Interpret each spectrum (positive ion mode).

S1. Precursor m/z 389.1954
93.0699	61	C7H9+
95.0857	72	C7H11+
107.0855	83	C8H11+
109.0649	70	C7H9O+
121.1011	65	C9H13+
133.1010	58	C10H13+
157.1015	81	C12H13+
161.0961	75	C11H13O+
173.0959	63	C12H13O+
197.1327	61	C15H17+
269.1540	62	C18H21O2+
283.1688	67	C19H23O2+
297.1835	63
307.1688	79	C21H23O2+ loss of CH6O4
311.1646	82	C20H23O3+ loss of C2H6O3
325.1798	142	C21H25O3+ loss of CH2O2 + H2O
329.1750	73	C20H25O4+ loss of C2H4O2
343.1527	59
343.1908	124	C21H27O4+ loss of CH2O2
353.1759	132	C22H25O4+ loss of 2 H2O
371.1853	246	C22H27O5+ loss of H2O
389.1943	999	C22H29O6+ (precursor)
Interpretation: Ion formula C22H29O6+; adduct and structure open. Estimated probability 1.00. RT 467 s.

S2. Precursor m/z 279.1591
123.0805	50
133.1009	46	C10H13+
149.0959	75	C10H13O+
159.1171	62	C12H15+
163.0751	51	C10H11O2+
163.1118	174	C11H15O+
167.1064	67	C10H15O2+
173.0963	95	C12H13O+
173.1325	77	C13H17+
177.0908	83	C11H13O2+
187.1120	103	C13H15O+ loss of C3H8O3
191.1063	47	C12H15O2+ loss of C4H8O2
201.1273	87	C14H17O+ loss of C2H6O3
215.1438	86	C15H19O+ loss of CH2O2 + H2O
219.1385	78	C14H19O2+ loss of C2H4O2
229.1226	174	C15H17O2+ loss of CH6O2
233.1176	46	C14H17O3+ loss of C2H6O
233.1535	260	C15H21O2+ loss of CH2O2
243.1372	61	C16H19O2+ loss of 2 H2O
247.1335	56	C15H19O3+ loss of CH4O
261.1487	999	C16H21O3+ loss of H2O
279.1583	606	C16H23O4+ (precursor)
Interpretation: C16H23O4+; most likely C16H22O4 as [M+H]+. No structure assigned. Estimated probability 0.92. RT 469 s.

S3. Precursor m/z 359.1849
95.0490	66	C6H7O+
97.0648	61	C6H9O+
107.0853	63	C8H11+
109.0650	57	C7H9O+
121.1009	70	C9H13+
123.0417	126
123.0803	57
137.0576	70
183.1169	58	C14H15+
197.0787	58
211.1479	59	C16H19+
225.1284	83	C16H17O+
239.1425	55	C17H19O+
267.1374	66	C18H19O2+ loss of C3H8O3
295.1685	85	C20H23O2+ loss of CH2O2 + H2O
299.1646	73	C19H23O3+ loss of C2H4O2
313.1431	61	C19H21O4+ loss of C2H6O
313.1795	116	C20H25O3+ loss of CH2O2
323.1639	76	C21H23O3+ loss of 2 H2O
341.1373	118
341.1750	190	C21H25O4+ loss of H2O
359.1840	999	C21H27O5+ (precursor)
Interpretation: Ion formula C21H27O5+; adduct and structure open. Estimated probability 0.95. RT 475 s.

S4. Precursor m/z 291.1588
133.1010	104	C10H13+
145.1012	98	C11H13+
157.1011	89	C12H13+
159.1165	96	C12H15+
171.1170	133	C13H15+
173.0970	90	C12H13O+
175.1121	87	C12H15O+
177.0909	113	C11H13O2+
185.1326	137	C14H17+
199.1482	89	C15H19+ loss of C2H4O4
203.1431	109	C14H19O+ loss of C3H4O3
213.1270	110	C15H17O+ loss of C2H6O3
217.1219	129	C14H17O2+ loss of C3H6O2
227.1435	164	C16H19O+ loss of CH2O2 + H2O
231.1015	137	C14H15O3+ loss of C3H8O
231.1378	156	C15H19O2+ loss of C2H4O2
245.1168	109	C15H17O3+ loss of C2H6O
245.1536	368	C16H21O2+ loss of CH2O2
255.1382	110	C17H19O2+ loss of 2 H2O
273.1485	403	C17H21O3+ loss of H2O
273.1836	99
291.1584	999	C17H23O4+ (precursor)
Interpretation: Ion formula C17H23O4+; adduct and structure open. Estimated probability 0.99. RT 477 s.

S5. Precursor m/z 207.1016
91.0542	38
105.0700	79	C8H9+
107.0855	26
111.0441	102	C6H7O2+ loss of C6H8O
119.0855	254	C9H11+ loss of C3H4O3
123.0807	34
129.0699	32
131.0855	38
133.0649	77	C9H9O+ loss of C3H6O2
133.1011	29
146.0730	28
147.0805	251	C10H11O+ loss of C2H4O2
149.0961	44	C10H13O+ loss of C2H2O2
151.0755	25
151.1118	36
161.0961	217	C11H13O+ loss of CH2O2
161.1326	29
165.0909	87	C10H13O2+ loss of C2H2O
175.0754	188	C11H11O2+ loss of CH4O
179.1066	61	C11H15O2+ loss of CO
189.0910	999	C12H13O2+ loss of H2O
207.1016	819	C12H15O3+ (precursor)
Interpretation: Ion formula C12H15O3+; adduct and structure open. Estimated probability 0.99. RT 485 s.

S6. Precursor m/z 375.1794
81.0700	56	C6H9+
95.0854	65	C7H11+
97.0648	49	C6H9O+
107.0853	54	C8H11+
119.0857	52	C9H11+
123.0804	56
133.1010	56	C10H13+
145.1010	58	C11H13+
157.1010	53	C12H13+
159.1169	63	C12H15+
171.1170	55	C13H15+
269.1541	73	C18H21O2+
283.1691	87	C19H23O2+ loss of C2H4O4
297.1490	69	C19H21O3+ loss of C2H6O3
311.1630	70
315.1592	68	C19H23O4+ loss of C2H4O2
329.1742	113	C20H25O4+ loss of CH2O2
339.1953	61
343.1520	77
357.1685	153	C21H25O5+ loss of H2O
357.2067	78
375.1781	999	C21H27O6+ (precursor)
Interpretation: Ion formula C21H27O6+; adduct and structure open. Estimated probability 1.00. RT 489 s.

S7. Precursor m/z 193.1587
79.0545	117	C6H7+
81.0701	268	C6H9+
91.0543	151	C7H7+
93.0699	216	C7H9+
95.0493	173	C6H7O+ loss of C7H14
95.0855	393	C7H11+ loss of C6H10O
105.0700	267	C8H9+ loss of C5H12O
107.0855	235	C8H11+ loss of C5H10O
109.1011	230	C8H13+ loss of C5H8O
119.0856	402	C9H11+ loss of C4H10O
123.0806	136
133.1011	447	C10H13+ loss of C3H8O
135.0804	111	C9H11O+ loss of C4H10
135.1166	177	C10H15+ loss of C3H6O
147.1169	329	C11H15+ loss of C2H6O
149.1324	199	C11H17+ loss of C2H4O
151.1118	240	C10H15O+ loss of C3H6
165.1276	172	C11H17O+ loss of C2H4
175.0156	285
175.1120	377
175.1482	796	C13H19+ loss of H2O
193.1584	999	C13H21O+ (precursor)
Interpretation: Ion formula C13H21O+; adduct and structure open. May be an in-source fragment. Estimated probability 1.00. RT 489 s.

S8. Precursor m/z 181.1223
79.0544	19	C6H7+
91.0541	12	C7H7+ loss of C4H10O2
93.0699	57	C7H9+ loss of C4H8O2
105.0697	15	C8H9+ loss of C3H8O2
107.0491	22	C7H7O+ loss of C4H10O
107.0856	24	C8H11+ loss of C3H6O2
121.0646	14	C8H9O+ loss of C3H8O
121.1012	131	C9H13+ loss of C2H4O2
123.0804	162
124.0518	8
131.0855	17	C10H11+ loss of CH6O2
135.1167	14	C10H15+ loss of CH2O2
139.0753	102	C8H11O2+ loss of C3H6
140.0685	12
149.0962	121	C10H13O+ loss of CH4O
151.0757	14	C9H11O2+ loss of C2H6
151.1116	8	C10H15O+ loss of CH2O
158.0243	11
163.0758	9
163.1119	20	C11H15O+ loss of H2O
166.0989	24	C10H14O2+•
181.1223	999	C11H17O2+ (precursor)
Interpretation: Ion formula C11H17O2+; adduct and structure open. Estimated probability 1.00. RT 490 s.

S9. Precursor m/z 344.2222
89.0598	64
95.0854	56	C7H11+
98.0602	185	C5H8NO+
98.9843	49
109.0650	37	C7H9O+
109.1012	34	C8H13+
123.0806	99
133.0858	47
133.1012	41	C10H13+
143.0861	34	C11H11+
157.1014	111	C12H13+
159.1171	51	C12H15+
185.0962	760	C13H13O+
202.1227	214	C13H16NO+
204.1385	36	C13H18NO+
273.1631	116	C21H21+ loss of H9NO3
291.1703	65
291.1998	37
295.1548	38
303.1577	39
326.2121	71	C21H28NO2+ loss of H2O
344.2228	999	C21H30NO3+ (precursor)
Interpretation: Ion formula C21H30NO3+; adduct and structure open. Estimated probability 0.99. RT 492 s.

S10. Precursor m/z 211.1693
81.0701	509	C6H9+
83.0857	373	C6H11+
93.0700	323	C7H9+
95.0856	999	C7H11+
97.0648	207	C6H9O+
97.1013	316	C7H13+
105.0699	224	C8H9+
107.0855	272	C8H11+
109.1013	643	C8H13+
111.0804	282	C7H11O+
119.0856	390
123.0806	237
123.1169	175	C9H15+ loss of C4H8O2
133.1013	432	C10H13+ loss of C3H10O2
137.0962	190	C9H13O+ loss of C4H10O
147.1167	232	C11H15+ loss of C2H8O2
149.1325	185
151.1120	437	C10H15O+ loss of C3H8O
175.1482	805	C13H19+ loss of 2 H2O
193.1223	202
193.1586	362	C13H21O+ loss of H2O
211.1681	194	C13H23O2+ (precursor)
Interpretation: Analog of 5-Dodecanolide (CCCCCCCC1CCCC(=O)O1); mass difference +12.0000, +C. So [M+H]+ of C13H22O2. The scaffold is a hypothesis. RT 492 s.

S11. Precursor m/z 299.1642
81.0699	36	C6H9+
95.0855	37	C7H11+
105.0699	37	C8H9+
107.0857	47	C8H11+
119.0857	75	C9H11+
121.1010	48	C9H13+
123.0805	43
133.1011	40	C10H13+
143.0855	120	C11H11+
145.1014	47	C11H13+
157.1015	68	C12H13+
159.1170	46	C12H15+
169.1012	35	C13H13+
173.0959	67	C12H13O+
183.1174	44	C14H15+
203.1071	37	C13H15O2+ loss of C6H8O
225.1639	213	C17H21+ loss of C2H2O3
235.1479	47	C18H19+ loss of CH2O2 + H2O
253.1588	183	C18H21O+ loss of CH2O2
271.1692	197	C18H23O2+ loss of CO
281.1533	283	C19H21O2+ loss of H2O
299.1640	999	C19H23O3+ (precursor)
Interpretation: Ion formula C19H23O3+; adduct and structure open. Estimated probability 1.00. RT 501 s.

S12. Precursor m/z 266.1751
99.0806	88	C6H11O+
101.0596	28
123.0803	30
136.0758	116	C8H10NO+
176.1061	54	C11H14NO+ loss of C4H10O2
177.1146	61
181.0645	21
189.0906	22
191.1309	19
192.1381	117	C12H18NO+ loss of C3H6O2
203.1430	38	C14H19O+ loss of CH5NO2
231.1380	57	C15H19O2+ loss of H2O + NH3
234.1489	904	C14H20NO2+ loss of CH4O
248.1653	19
249.1487	83	C15H21O3+ loss of NH3
266.1750	999	C15H24NO3+ (precursor)
Interpretation: Ion formula C15H24NO3+; adduct and structure open. Estimated probability 1.00. RT 511 s.

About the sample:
Source given for the study: environmental samples
Mass spectrometer: Q Exactive
Study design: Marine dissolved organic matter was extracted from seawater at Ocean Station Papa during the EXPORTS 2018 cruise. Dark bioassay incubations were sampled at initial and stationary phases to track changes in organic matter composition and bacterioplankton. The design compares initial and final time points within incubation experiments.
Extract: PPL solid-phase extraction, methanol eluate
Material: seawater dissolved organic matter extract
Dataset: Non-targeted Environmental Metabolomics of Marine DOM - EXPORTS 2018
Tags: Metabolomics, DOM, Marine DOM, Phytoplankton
